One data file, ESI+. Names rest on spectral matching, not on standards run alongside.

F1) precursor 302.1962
85.029:8[C4H5O2+] 99.044:14[C5H7O2+] 111.081:7[C7H11O+] 123.080:11[C8H11O+] 125.060:7[C7H9O2+] 127.075:8[C7H11O2+] 141.091:7[C8H13O2+] 149.096:11[C10H13O+] 167.107:29[C10H15O2+] 185.118:10[C10H17O3+] 189.127:13[C13H17O+] 191.107:13[C12H15O2+] 197.117:7[C11H17O3+] 207.138:10[C13H19O2+ (loss of C2H9NO3)] 209.117:98[C12H17O3+ (loss of C3H11NO2)] 231.139:16[C15H19O2+ (loss of H9NO3)] 249.149:54[C15H21O3+ (loss of 2 H2O + NH3)] 267.159:100[C15H23O4+ (loss of H2O + NH3)]
What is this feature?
The ion is C15H28NO5+. It comes off at 179 s.

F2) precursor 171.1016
55.018:8[C3H3O+] 55.055:100[C4H7+] 59.050:2 67.055:15[C5H7+] 69.034:9[C4H5O+] 69.070:15[C5H9+] 79.054:18[C6H7+ (loss of C3H8O3)] 81.070:17[C6H9+ (loss of C3H6O3)] 83.049:5[C5H7O+ (loss of C4H8O2)] 83.086:56[C6H11+ (loss of C3H4O3)] 93.070:5[C7H9+ (loss of C2H6O3)] 97.101:93[C7H13+ (loss of C2H2O3)] 100.112:2 101.096:3 107.086:22[C8H11+ (loss of CH2O2 + H2O)] 111.080:3 125.096:25[C8H13O+ (loss of CH2O2)] 135.080:3
Identity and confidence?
The ion is C9H15O3+. It comes off at 179 s.

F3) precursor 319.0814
71.050:9[C4H7O+] 99.044:20[C5H7O2+] 100.048:15 111.044:4[C6H7O2+] 123.044:16[C7H7O2+] 123.081:5[C8H11O+] 125.060:6[C7H9O2+] 126.063:5 147.044:19[C9H7O2+] 151.039:6[C8H7O3+] 165.055:15[C9H9O3+] 165.091:6 166.095:7 167.034:100[C8H7O4+] 177.054:9[C10H9O3+] 183.102:6 184.105:8 284.158:12
Identity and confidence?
Ion C16H15O7+, likely [M+H]+ of C16H14O7; structure open. It comes off at 180 s.
Structure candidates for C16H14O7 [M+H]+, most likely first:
  O=Cc1c(O)cc(O)c2c1OC(c1ccc(O)c(O)c1)C(O)C2: 7%
  O=Cc1c(O)cc2c(c1O)CC(O)C(c1ccc(O)c(O)c1)O2: 5%
  not listed: 88%

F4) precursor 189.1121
55.055:22[C4H7+] 67.055:9[C5H7+] 69.034:8[C4H5O+] 69.070:4[C5H9+] 79.054:7[C6H7+] 81.070:9[C6H9+] 83.086:32[C6H11+] 93.070:4[C7H9+ (loss of C2H8O4)] 97.101:100[C7H13+ (loss of C2H4O4)] 107.086:24[C8H11+ (loss of CH6O4)] 111.080:2[C7H11O+ (loss of C2H6O3)] 125.096:100[C8H13O+ (loss of CH2O2 + H2O)] 135.080:8[C9H11O+ (loss of 3 H2O)] 143.107:4[C8H15O2+ (loss of CH2O2)] 153.091:5[C9H13O2+ (loss of 2 H2O)] 171.102:10[C9H15O3+ (loss of H2O)] 189.112:33[precursor]
Which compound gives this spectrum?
[M+H]+ of Azelaic acid (C9H16O4); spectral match. O=C(O)CCCCCCCC(=O)O. It comes off at 180 s.

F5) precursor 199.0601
95.049:23[C6H7O+] 107.086:2 123.044:13[C7H7O2+ (loss of C2H4O3)] 125.023:3[C6H5O3+ (loss of C3H6O2)] 140.047:100[C7H8O3+•] 155.070:20[C8H11O3+ (loss of CO2)] 181.049:5[C9H9O4+ (loss of H2O)]
Annotation?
Neutral formula C9H10O5 ([M+H]+); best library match Syringic acid, SMILES COc1cc(C(=O)O)cc(OC)c1O. It comes off at 181 s.

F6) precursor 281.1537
73.029:6[C3H5O2+] 99.044:8[C5H7O2+] 107.049:100[C7H7O+] 121.065:8[C8H9O+] 123.044:22[C7H7O2+] 125.060:6[C7H9O2+] 133.065:55[C9H9O+] 141.054:8 147.080:37[C10H11O+] 161.060:15[C10H9O2+] 161.096:14[C11H13O+] 165.055:10 175.112:7[C12H15O+] 187.112:36[C13H15O+ (loss of C6H6O)] 207.065:8 235.060:8 245.155:7 263.165:8
Best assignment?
The ion is C19H21O2+. It comes off at 182 s.

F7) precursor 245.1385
67.055:10[C5H7+] 79.055:16[C6H7+] 81.070:17[C6H9+] 93.070:18[C7H9+] 95.086:10[C7H11+] 107.086:14[C8H11+] 111.117:10[C8H15+] 119.086:10[C9H11+] 121.101:69[C9H13+] 125.071:10 135.117:31[C10H15+] 139.112:31[C9H15O+] 145.101:18[C11H13+] 163.112:41[C11H15O+ (loss of CH6O4)] 181.123:17[C11H17O2+ (loss of CH2O2 + H2O)] 185.117:20[C10H17O3+ (loss of C2H4O2)] 227.128:42[C12H19O4+ (loss of H2O)] 245.138:100[precursor]
Identity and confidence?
Ion C12H21O5+, likely [M+H]+ of C12H20O5; structure open. It comes off at 183 s.
Structure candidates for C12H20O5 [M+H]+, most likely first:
  Pandangolide 1a, CC1CCCCCC(O)C(=O)C(O)CC(=O)O1: 9%
  6-[5-(carboxymethyl)oxolan-2-yl]hexanoic acid, O=C(O)CCCCCC1CCC(CC(=O)O)O1: 5%
  O=C(O)CCCCCCCC1OC(=O)CC1O: 3%
  not listed: 83%

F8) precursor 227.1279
67.055:20[C5H7+] 69.070:17[C5H9+] 79.054:33[C6H7+] 81.070:29[C6H9+] 93.070:44[C7H9+] 95.086:23[C7H11+] 107.086:26[C8H11+] 109.101:25[C8H13+] 119.085:20[C9H11+] 121.101:100[C9H13+] 123.080:18[C8H11O+] 131.085:15[C10H11+ (loss of C2H8O4)] 135.117:37[C10H15+ (loss of C2H4O4)] 139.112:28[C9H15O+ (loss of C3H4O3)] 145.101:32[C11H13+ (loss of CH6O4)] 163.112:46[C11H15O+ (loss of CH2O2 + H2O)] 181.122:17[C11H17O2+ (loss of CH2O2)] 227.128:20[precursor]
Identity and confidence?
The ion is C12H19O4+. It comes off at 183 s.

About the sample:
Organism or sample type: Homo sapiens
Instrument: Q Exactive
Material: skin swab
Project: Pharm vs Control Skin study
Keywords: Skin, Metabolomics, Drugs
Accession: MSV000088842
